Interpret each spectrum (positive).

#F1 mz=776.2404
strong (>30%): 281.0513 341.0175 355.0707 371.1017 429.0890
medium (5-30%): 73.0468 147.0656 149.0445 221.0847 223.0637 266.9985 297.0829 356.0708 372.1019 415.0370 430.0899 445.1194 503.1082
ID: No annotation. RT 320 s.

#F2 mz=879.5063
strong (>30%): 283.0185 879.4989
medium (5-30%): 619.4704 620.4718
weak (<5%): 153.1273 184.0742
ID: Lipid PI 36:5 (C45H77O13P, [M+Na]+); chains and positions are not fixed. RT 324 s.
Peaks:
  153.1273 C10H17O+
  283.0185 C6H13NaO9P+
  619.4704 C41H63O4+
  879.4989 precursor

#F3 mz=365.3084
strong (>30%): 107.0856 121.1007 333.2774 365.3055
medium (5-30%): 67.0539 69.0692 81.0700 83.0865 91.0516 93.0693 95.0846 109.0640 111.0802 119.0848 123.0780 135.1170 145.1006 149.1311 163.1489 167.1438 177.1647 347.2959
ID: Ion formula C23H41O3+; adduct and structure open. RT 329 s.
Peaks:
  67.0539 C5H7+
  69.0692 C5H9+
  81.0700 C6H9+
  93.0693 C7H9+
  95.0846 C7H11+
  107.0856 C8H11+
  109.0640 C7H9O+
  111.0802 C7H11O+
  119.0848 C9H11+
  121.1007 C9H13+
  135.1170 C10H15+
  145.1006 C11H13+
  333.2774 C22H37O2+
  365.3055 precursor

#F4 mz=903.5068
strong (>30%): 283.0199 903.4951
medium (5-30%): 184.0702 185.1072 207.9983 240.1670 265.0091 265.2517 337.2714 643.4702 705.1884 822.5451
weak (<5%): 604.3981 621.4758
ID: No annotation. RT 314 s.

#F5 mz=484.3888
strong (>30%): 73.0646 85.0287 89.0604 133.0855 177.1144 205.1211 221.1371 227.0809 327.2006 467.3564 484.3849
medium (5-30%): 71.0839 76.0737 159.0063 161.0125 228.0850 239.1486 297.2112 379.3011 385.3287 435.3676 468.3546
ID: Ion formula C24H54NO8+; adduct and structure open. Class: Organooxygen compounds. RT 311 s.
Peaks:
  73.0646 C4H9O+
  85.0287 C4H5O2+
  89.0604 C4H9O2+
  133.0855 C6H13O3+
  177.1144 C11H15NO+•
  205.1211 C13H17O2+
  221.1371 C10H21O5+
  239.1486 C10H23O6+
  327.2006 C14H31O8+
  467.3564 C24H51O8+
  484.3849 precursor

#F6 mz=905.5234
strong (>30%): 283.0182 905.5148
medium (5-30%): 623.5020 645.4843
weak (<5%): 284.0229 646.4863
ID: Lipid PI 38:6 (C47H79O13P, [M+Na]+); chains and positions are not fixed. RT 326 s.
Peaks:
  283.0182 C6H13NaO9P+
  623.5020 C41H67O4+
  905.5148 precursor

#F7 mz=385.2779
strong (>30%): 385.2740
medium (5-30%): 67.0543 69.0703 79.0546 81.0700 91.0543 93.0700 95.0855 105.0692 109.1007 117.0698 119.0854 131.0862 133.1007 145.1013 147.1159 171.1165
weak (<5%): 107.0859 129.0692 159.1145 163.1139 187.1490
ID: Ion formula C25H37O3+; adduct and structure open. RT 303 s.
Peaks:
  67.0543 C5H7+
  69.0703 C5H9+
  79.0546 C6H7+
  81.0700 C6H9+
  91.0543 C7H7+
  93.0700 C7H9+
  95.0855 C7H11+
  105.0692 C8H9+
  107.0859 C8H11+
  109.1007 C8H13+
  117.0698 C9H9+
  119.0854 C9H11+
  129.0692 C10H9+
  131.0862 C10H11+
  133.1007 C10H13+
  145.1013 C11H13+
  147.1159 C11H15+
  171.1165 C13H15+
  385.2740 precursor

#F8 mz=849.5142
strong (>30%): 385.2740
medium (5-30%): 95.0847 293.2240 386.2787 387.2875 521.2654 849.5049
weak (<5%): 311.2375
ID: No annotation. RT 305 s.

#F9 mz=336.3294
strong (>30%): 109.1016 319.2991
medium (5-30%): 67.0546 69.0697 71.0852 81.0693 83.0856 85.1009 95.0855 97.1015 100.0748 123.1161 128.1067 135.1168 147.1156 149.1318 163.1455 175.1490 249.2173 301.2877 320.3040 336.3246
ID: Ion formula C22H42NO+; adduct and structure open. RT 295 s.
Peaks:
  67.0546 C5H7+
  69.0697 C5H9+
  71.0852 C5H11+
  81.0693 C6H9+
  83.0856 C6H11+
  85.1009 C6H13+
  95.0855 C7H11+
  97.1015 C7H13+
  100.0748 C5H10NO+
  109.1016 C8H13+
  123.1161 C9H15+
  128.1067 C7H14NO+
  135.1168 C10H15+
  147.1156 C11H15+
  149.1318 C11H17+
  301.2877 C22H37+
  319.2991 C22H39O+
  336.3246 precursor

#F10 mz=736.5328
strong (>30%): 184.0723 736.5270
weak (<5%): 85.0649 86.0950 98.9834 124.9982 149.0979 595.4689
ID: Level 3: PC O-34:6 | C42H74NO7P | [M+H]+. Only the total of carbons and double bonds is known. RT 342 s.
Peaks:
  85.0649 C5H9O+
  98.9834 H4O4P+
  184.0723 C5H15NO4P+
  736.5270 precursor

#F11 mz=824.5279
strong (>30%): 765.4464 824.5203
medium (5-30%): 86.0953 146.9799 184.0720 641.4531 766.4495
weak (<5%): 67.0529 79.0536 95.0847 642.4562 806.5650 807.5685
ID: C46H76NNaO8P+; most likely C46H76NO8P as [M+Na]+. No structure assigned. Class: Glycerophospholipids. RT 333 s.
Peaks:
  79.0536 C6H7+
  86.0953 C5H12N+
  95.0847 C7H11+
  765.4464 C43H67NaO8P+
  824.5203 precursor

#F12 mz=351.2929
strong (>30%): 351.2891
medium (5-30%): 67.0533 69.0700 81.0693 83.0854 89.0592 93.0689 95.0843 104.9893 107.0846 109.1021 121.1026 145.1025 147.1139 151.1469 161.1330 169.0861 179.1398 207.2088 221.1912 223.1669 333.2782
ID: Ion formula C22H39O3+; adduct and structure open. RT 291 s.
Peaks:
  67.0533 C5H7+
  69.0700 C5H9+
  81.0693 C6H9+
  83.0854 C6H11+
  93.0689 C7H9+
  107.0846 C8H11+
  151.1469 C11H19+
  161.1330 C12H17+
  169.0861 C9H13O3+
  333.2782 C22H37O2+
  351.2891 precursor

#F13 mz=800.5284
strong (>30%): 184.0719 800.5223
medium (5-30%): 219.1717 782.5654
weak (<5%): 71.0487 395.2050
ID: Fragments are those of a phosphatidylcholine. Mass fits PC 38:9, C46H74NO8P, as [M+H]+. Only the total of carbons and double bonds is known. RT 325 s.
Peaks:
  71.0487 C4H7O+
  184.0719 C5H15NO4P+
  800.5223 precursor

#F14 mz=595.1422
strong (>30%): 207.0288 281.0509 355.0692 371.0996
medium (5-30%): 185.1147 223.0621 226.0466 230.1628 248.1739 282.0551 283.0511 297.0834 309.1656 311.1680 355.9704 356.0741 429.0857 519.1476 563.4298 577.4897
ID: Not annotated. RT 326 s.

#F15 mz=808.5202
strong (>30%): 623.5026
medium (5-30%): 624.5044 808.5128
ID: Ion formula C44H75NO10P+; adduct and structure open. Class: Glycerophospholipids. RT 332 s.
Peaks:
  623.5026 C41H67O4+
  808.5128 precursor

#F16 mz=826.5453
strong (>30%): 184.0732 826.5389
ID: PC 40:10, C48H76NO8P, [M+H]+; phosphatidylcholine by its class-specific fragments. RT 329 s.
Peaks:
  184.0732 C5H15NO4P+
  826.5389 precursor

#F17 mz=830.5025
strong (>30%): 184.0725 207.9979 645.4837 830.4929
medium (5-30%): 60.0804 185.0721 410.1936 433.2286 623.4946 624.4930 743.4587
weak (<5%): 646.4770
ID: C44H74NNaO10P+; most likely C44H74NO10P as [M+Na]+. No structure assigned. Class: Glycerophospholipids. RT 333 s.
Peaks:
  60.0804 C3H10N+
  207.9979 C3H8NNaO6P+
  830.4929 precursor

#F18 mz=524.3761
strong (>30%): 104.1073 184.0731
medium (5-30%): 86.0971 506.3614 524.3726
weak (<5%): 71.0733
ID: [M+H]+ of LPC 18:0, C26H54NO7P (rule-based lipid annotation). RT 259 s.
Peaks:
  86.0971 C5H12N+
  104.1073 C5H14NO+
  184.0731 C5H15NO4P+
  524.3726 precursor

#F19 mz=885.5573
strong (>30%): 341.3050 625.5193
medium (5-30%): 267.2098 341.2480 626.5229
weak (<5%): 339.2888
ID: C47H82O13P+; most likely C47H81O13P as [M+H]+. No structure assigned. Class: Glycerophospholipids. RT 343 s.
Peaks:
  267.2098 C20H27+
  339.2888 C21H39O3+
  341.3050 C21H41O3+
  625.5193 C41H69O4+

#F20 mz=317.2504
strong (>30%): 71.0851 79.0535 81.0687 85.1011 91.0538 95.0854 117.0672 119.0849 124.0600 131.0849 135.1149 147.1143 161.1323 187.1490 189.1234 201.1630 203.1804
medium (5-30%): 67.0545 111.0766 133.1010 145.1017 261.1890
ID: Ion formula C21H33O2+; adduct and structure open. RT 273 s.
Possible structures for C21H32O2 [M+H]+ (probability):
  Cyclopregnol, CC(=O)C1CCC2C3CC(O)C45CC4CCC5(C)C3CCC12C (0.07)
  COC(=O)C1(C)CCCC2(C)C3=C(CCC12)CC(=C(C)C)CC3 (0.04)
  COC(=O)C1(C)CCCC2(C)C3CC4C5CC3(CCC12)CC45C (0.04)
  not listed (0.85)
Peaks:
  67.0545 C5H7+
  71.0851 C5H11+
  79.0535 C6H7+
  81.0687 C6H9+
  85.1011 C6H13+
  91.0538 C7H7+
  95.0854 C7H11+
  119.0849 C9H11+
  131.0849 C10H11+
  133.1010 C10H13+
  145.1017 C11H13+
  161.1323 C12H17+
  201.1630 C15H21+

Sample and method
Mass spectrometer: 6560 Q-TOF LC/MS
Study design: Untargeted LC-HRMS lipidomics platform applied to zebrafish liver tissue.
This injection: run type: pooled QC
Data set: Lipidomics of zebrafish liver tissues
MassIVE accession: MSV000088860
